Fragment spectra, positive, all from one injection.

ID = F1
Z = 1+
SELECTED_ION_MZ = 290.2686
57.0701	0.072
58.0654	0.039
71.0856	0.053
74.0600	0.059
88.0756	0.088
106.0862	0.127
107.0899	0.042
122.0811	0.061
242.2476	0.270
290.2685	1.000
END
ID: Composition C16H36NO3+; not identified further. RT 317 s.
Peaks:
- 57.0701: C4H9+
- 58.0654: C3H8N+
- 71.0856: C5H11+
- 74.0600: C3H8NO+
- 88.0756: C4H10NO+
- 106.0862: C4H12NO2+
- 122.0811: C4H12NO3+
- 242.2476: C15H32NO+ (CH4O2 lost)
- 290.2685: C16H36NO3+ precursor

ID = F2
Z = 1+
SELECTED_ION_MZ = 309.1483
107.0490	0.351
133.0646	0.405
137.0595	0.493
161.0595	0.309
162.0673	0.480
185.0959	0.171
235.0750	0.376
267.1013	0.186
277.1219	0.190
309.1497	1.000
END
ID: Composition C20H21O3+; not identified further. RT 317 s.
Peaks:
- 107.0490: C7H7O+
- 133.0646: C9H9O+
- 137.0595: C8H9O2+
- 161.0595: C10H9O2+
- 162.0673: C10H10O2+•
- 185.0959: C13H13O+
- 235.0750: C16H11O2+ (C4H10O lost)
- 267.1013: C17H15O3+ (C3H6 lost)
- 277.1219: C19H17O2+ (CH4O lost)
- 309.1497: C20H21O3+ precursor

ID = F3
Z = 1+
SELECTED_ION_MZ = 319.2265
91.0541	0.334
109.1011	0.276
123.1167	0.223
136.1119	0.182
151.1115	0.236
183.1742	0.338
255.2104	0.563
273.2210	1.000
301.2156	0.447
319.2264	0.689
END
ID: Ion C20H31O3+, likely [M+H]+ of C20H30O3; structure open. RT 317 s.
Peaks:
- 91.0541: C7H7+
- 109.1011: C8H13+
- 123.1167: C9H15+
- 151.1115: C10H15O+
- 183.1742: C12H23O+
- 255.2104: C19H27+ (CH2O2 + H2O lost)
- 273.2210: C19H29O+ (CH2O2 lost)
- 301.2156: C20H29O2+ (H2O lost)
- 319.2264: C20H31O3+ precursor
Chance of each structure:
- Isosteviol, CC12CCC3C(CCC4C(C)(C(=O)O)CCCC34C)(CC1=O)C2 as [M+H]+ 0.12
- Steviol, C=C1CC23CCC4C(C)(C(=O)O)CCCC4(C)C2CCC1(O)C3 as [M+H]+ 0.09
- C=C1CCC2C(C)(C(=O)O)CCCC2(C)C1CCC(=CCO)CO as [M+H-H2O]+ 0.07
- CC(C)C1=CC2(O)CCC3C(C)(C)CCCC34C(=O)OC24CC1 as [M+H]+ 0.05
- none of these 0.67

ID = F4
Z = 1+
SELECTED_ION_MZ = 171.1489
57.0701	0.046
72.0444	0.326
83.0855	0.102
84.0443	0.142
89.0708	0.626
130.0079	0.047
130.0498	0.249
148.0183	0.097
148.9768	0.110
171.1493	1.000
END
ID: Ion C9H19N2O+, likely [M+H]+ of C9H18N2O; structure open. RT 319 s.
Peaks:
- 57.0701: C4H9+
- 72.0444: C3H6NO+ (C6H13N lost)
- 83.0855: C6H11+ (C3H8N2O lost)
- 84.0443: C4H6NO+ (C5H13N lost)
- 89.0708: C3H9N2O+ (C6H10 lost)
- 171.1493: C9H19N2O+ precursor
Chance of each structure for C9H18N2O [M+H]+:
- 3-Cyclohexyl-1,1-dimethylurea, CN(C)C(=O)NC1CCCCC1 0.14
- none of these 0.86

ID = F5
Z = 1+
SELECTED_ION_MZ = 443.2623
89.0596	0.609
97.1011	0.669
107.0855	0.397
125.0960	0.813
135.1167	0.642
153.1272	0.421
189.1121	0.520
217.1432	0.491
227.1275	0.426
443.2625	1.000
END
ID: Composition C23H39O8+; not identified further. RT 321 s.
Peaks:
- 89.0596: C4H9O2+
- 97.1011: C7H13+
- 107.0855: C8H11+
- 125.0960: C8H13O+
- 135.1167: C10H15+
- 153.1272: C10H17O+
- 189.1121: C9H17O4+
- 217.1432: C11H21O4+
- 227.1275: C12H19O4+
- 443.2625: C23H39O8+ precursor

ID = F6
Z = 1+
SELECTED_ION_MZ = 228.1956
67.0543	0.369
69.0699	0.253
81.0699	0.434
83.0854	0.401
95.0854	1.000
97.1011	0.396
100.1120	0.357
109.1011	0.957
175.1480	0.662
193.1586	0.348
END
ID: Composition C13H26NO2+; not identified further. RT 325 s.
Peaks:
- 67.0543: C5H7+
- 69.0699: C5H9+
- 81.0699: C6H9+
- 83.0854: C6H11+
- 95.0854: C7H11+
- 97.1011: C7H13+
- 100.1120: C6H14N+
- 109.1011: C8H13+
- 175.1480: C13H19+ (2 H2O + NH3 lost)
- 193.1586: C13H21O+ (H2O + NH3 lost)

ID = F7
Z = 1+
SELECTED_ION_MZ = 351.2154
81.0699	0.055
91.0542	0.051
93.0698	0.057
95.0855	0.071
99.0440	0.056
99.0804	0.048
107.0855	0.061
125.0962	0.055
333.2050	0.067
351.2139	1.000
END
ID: Not annotated. RT 326 s.

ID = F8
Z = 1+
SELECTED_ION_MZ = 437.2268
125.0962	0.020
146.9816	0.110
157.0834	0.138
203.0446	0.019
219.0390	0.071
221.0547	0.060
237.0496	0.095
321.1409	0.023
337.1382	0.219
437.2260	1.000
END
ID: Ion C18H39NaO8P+, likely [M+Na]+ of C18H39O8P; structure open. RT 327 s.
Peaks:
- 125.0962: C8H13O+
- 146.9816: C2H5NaO4P+
- 157.0834: C6H14NaO3+
- 203.0446: C6H13NaO4P+
- 219.0390: C6H13NaO5P+
- 221.0547: C6H15NaO5P+
- 237.0496: C6H15NaO6P+
- 337.1382: C12H27NaO7P+
- 437.2260: C18H39NaO8P+ precursor
Chance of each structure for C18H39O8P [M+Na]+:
- bis(2-butoxyethyl) 2-(3-hydroxybutoxy)ethyl phosphate, CCCCOCCOP(=O)(OCCOCCCC)OCCOCCC(C)O 0.10
- bis(2-butoxyethyl) 2-(4-hydroxybutoxy)ethyl phosphate, CCCCOCCOP(=O)(OCCOCCCC)OCCOCCCCO 0.09
- none of these 0.81

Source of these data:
Source given for the study: built environment
MS platform: Q Exactive
Material: metal surface swab
Surface location: floor_addIfOfficeOrLab
Setting: teaching building
Method: C18 positive ESI Q Exactive Plus
Extract: 50% ethanol
Project: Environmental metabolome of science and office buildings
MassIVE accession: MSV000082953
